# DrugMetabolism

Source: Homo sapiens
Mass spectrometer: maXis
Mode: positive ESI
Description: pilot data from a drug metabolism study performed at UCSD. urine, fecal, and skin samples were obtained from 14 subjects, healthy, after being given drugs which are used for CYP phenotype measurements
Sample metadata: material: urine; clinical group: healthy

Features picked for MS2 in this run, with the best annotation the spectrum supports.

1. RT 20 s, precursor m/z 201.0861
High (over 40%): 159.074 [C6H11N2O3+ loss of C2H2O] | Mid (10 to 40%): 113.068, 114.051, 115.084 [C5H11N2O+ loss of C3H2O3], 158.126, 172.089, 201.084 [precursor] | Low (up to 10%): 88.070, 116.069 [C5H10NO2+ loss of C3H3NO2], 130.049 [C5H8NO3+ loss of C3H5NO], 140.105, 155.082, 158.077, 167.029, 182.074, 182.130, 183.080, 184.109
Ion formula C8H13N2O4+; adduct and structure open. This ion alone may not settle the call.

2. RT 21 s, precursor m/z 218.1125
High (over 40%): 159.075 [C6H11N2O3+ loss of C2H5NO], 201.087 [C8H13N2O4+ loss of NH3] | Mid (10 to 40%): 113.069 [C5H9N2O+], 114.051, 183.075 [C8H11N2O3+ loss of H2O + NH3] | Low (up to 10%): 84.041, 115.083, 116.066, 142.041, 151.037, 155.079 [C7H11N2O2+ loss of CH5NO2], 157.096 [C7H13N2O2+ loss of CH3NO2], 158.069, 160.079, 202.019, 202.089, 202.117, 218.112 [precursor]
C8H15N3O4, [M+H]+: Acetylcitrulline or an isomer (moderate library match). CC(=O)NC(CCCNC(N)=O)C(=O)O

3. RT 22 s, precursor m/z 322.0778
High (over 40%): 145.047 [C6H9O4+] | Mid (10 to 40%): 127.036, 130.047, 141.016 [C6H5O4+], 212.055 [C9H10NO5+], 240.052, 258.060 [C10H12NO7+ loss of CH2O2 + H2O], 276.072 [C10H14NO8+ loss of CH2O2] | Low (up to 10%): 99.040, 114.063, 146.051, 166.046, 194.044 [C9H8NO4+], 222.038, 241.051 [C7H13O9+ loss of C4H3NO], 277.073, 286.060, 304.069
C11H16NO10+; most likely C11H15NO10 as [M+H]+. No structure assigned. Class: Carboxylic acids and derivatives.
Possible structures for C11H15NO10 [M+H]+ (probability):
  O=C(O)CCC(NC(=O)CC(O)(CC(=O)O)C(=O)O)C(=O)O: 0.14
  O=C(O)CCC(NC(CC(C(=O)O)C(=O)O)C(=O)O)C(=O)O (in silico): 0.05
  other: 0.81

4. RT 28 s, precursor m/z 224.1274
High (over 40%): 224.128 [precursor] | Mid (10 to 40%): 123.040, 147.043 [C9H7O2+ loss of C3H11NO], 165.052 [C9H9O3+ loss of C3H9N] | Low (up to 10%): 94.026, 114.064, 119.047 [C8H7O+], 120.015, 131.066, 134.094, 136.071, 143.034, 145.047, 146.050, 166.057, 189.041, 207.046, 217.255
Ion formula C12H18NO3+; adduct and structure open.

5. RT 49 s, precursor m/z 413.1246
High (over 40%): 136.059 [C4H10NO4+], 413.125 [precursor] | Mid (10 to 40%): 97.024, 130.048 [C5H8NO3+], 260.057 | Low (up to 10%): 137.062, 162.020 [C5H8NO3S+], 164.037, 172.043, 179.037, 201.036, 218.048, 219.051, 224.033, 242.049 [C7H8N5O5+], 243.057, 253.121, 278.067
C15H21N6O6S+; most likely C15H20N6O6S as [M+H]+. No structure assigned. Class: 5'-deoxyribonucleosides.
Possible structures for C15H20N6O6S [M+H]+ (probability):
  CC(=O)NC(CSCC1OC(n2cnc3c(N)ncnc32)C(O)C1O)C(=O)O (in silico): 0.21
  other: 0.79

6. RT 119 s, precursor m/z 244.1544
High (over 40%): 185.078 [C9H13O4+ loss of C3H9N], 244.151 [precursor] | Low (up to 10%): 83.043, 85.021, 106.031, 119.019, 145.092, 146.050, 152.137, 170.056, 179.084, 181.133, 184.065, 188.071, 201.121, 202.057, 203.061, 227.140
Ion formula C12H22NO4+; adduct and structure open. Class: Fatty Acyls.

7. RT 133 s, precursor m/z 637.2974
High (over 40%): 637.296 [precursor] | Mid (10 to 40%): 258.186 [C17H24NO+] | Low (up to 10%): 130.053, 186.078, 199.112, 201.127 [C14H17O+], 204.082, 259.189, 265.119, 287.096, 302.057, 434.220 [C16H36NO12+], 435.226, 634.968
C31H45N2O12+; most likely C31H44N2O12 as [M+H]+. No structure assigned. Class: Morphinans.

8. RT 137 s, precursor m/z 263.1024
High (over 40%): 157.074 [C10H9N2+], 175.085 [C10H11N2O+ loss of C3H4O3], 221.092 [C11H13N2O3+ loss of C2H2O] | Mid (10 to 40%): 120.078, 130.047 [C5H8NO3+], 130.060, 132.040, 158.059 [C10H8NO+], 176.088, 203.081 [C11H11N2O2+ loss of C2H4O2], 204.075, 217.096 [C12H13N2O2+ loss of CH2O2], 245.092 [C13H13N2O3+ loss of H2O], 263.100 [precursor] | Low (up to 10%): 116.070 [C5H10NO2+], 145.027 [C9H5O2+], 209.115, 222.095
C13H15N2O4+; most likely C13H14N2O4 as [M+H]+. No structure assigned.

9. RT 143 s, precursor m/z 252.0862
High (over 40%): 177.054 [C10H9O3+ loss of C2H5NO2] | Mid (10 to 40%): 145.026 [C9H5O2+], 178.057 | Low (up to 10%): 117.030, 146.034, 149.057
Ion formula C12H14NO5+; adduct and structure open.

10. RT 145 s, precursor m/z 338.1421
High (over 40%): 258.185 [C17H24NO+ loss of SO3], 338.142 [precursor] | Mid (10 to 40%): 259.189 | Low (up to 10%): 133.061, 161.057, 199.113 [C11H19OS+], 200.114, 201.127, 260.194
C17H24NO4S+; most likely C17H23NO4S as [M+H]+. No structure assigned. Class: Morphinans.
Possible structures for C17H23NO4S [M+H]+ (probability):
  CN1CCC23CCCCC2C1Cc1ccc(OS(=O)(=O)O)cc13 (in silico): 0.15
  other: 0.85

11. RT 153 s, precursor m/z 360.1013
High (over 40%): 360.102 [precursor] | Mid (10 to 40%): 149.069 [C8H9N2O+ (*c1nc2ccc(OC)cc2[nH]1)], 212.037 [C9H10NO3S+ (*SCc1ncc(C(=O)O)c(OC)c1C)], 327.122 | Low (up to 10%): 134.044 [C4H8NO4+], 150.053 [C8H8NO2+], 150.073, 161.071 [C9H9N2O+], 180.010 [C8H6NO2S+], 180.033 [C5H10NO4S+], 180.063 [C9H10NO3+ (*Cc1ncc(C(=O)O)c(OC)c1C)], 181.073 [C12H9N2+], 198.074 [C9H12NO4+], 201.115, 213.040, 214.032 [C12H8NOS+], 326.113 [C17H16N3O4+ loss of H2S], 328.124
[M+H]+ of C17H17N3O4S: Omeprazole sulfide 5-carboxylic acid, COc1ccc2nc(SCc3ncc(C(=O)O)c(OC)c3C)[nH]c2c1. Class: Benzimidazoles.
Possible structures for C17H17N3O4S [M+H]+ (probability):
  Omeprazole sulfide 5-carboxylic acid, COc1ccc2nc(SCc3ncc(C(=O)O)c(OC)c3C)[nH]c2c1: 0.92
  other: 0.08

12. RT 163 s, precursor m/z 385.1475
High (over 40%): 209.114 [C10H18NaO3+], 385.147 [precursor] | Mid (10 to 40%): 207.098, 210.115, 383.132 | Low (up to 10%): 133.098, 134.103, 191.141, 192.147, 199.016, 211.121
C16H26NaO9+; most likely C16H26O9 as [M+Na]+. No structure assigned.
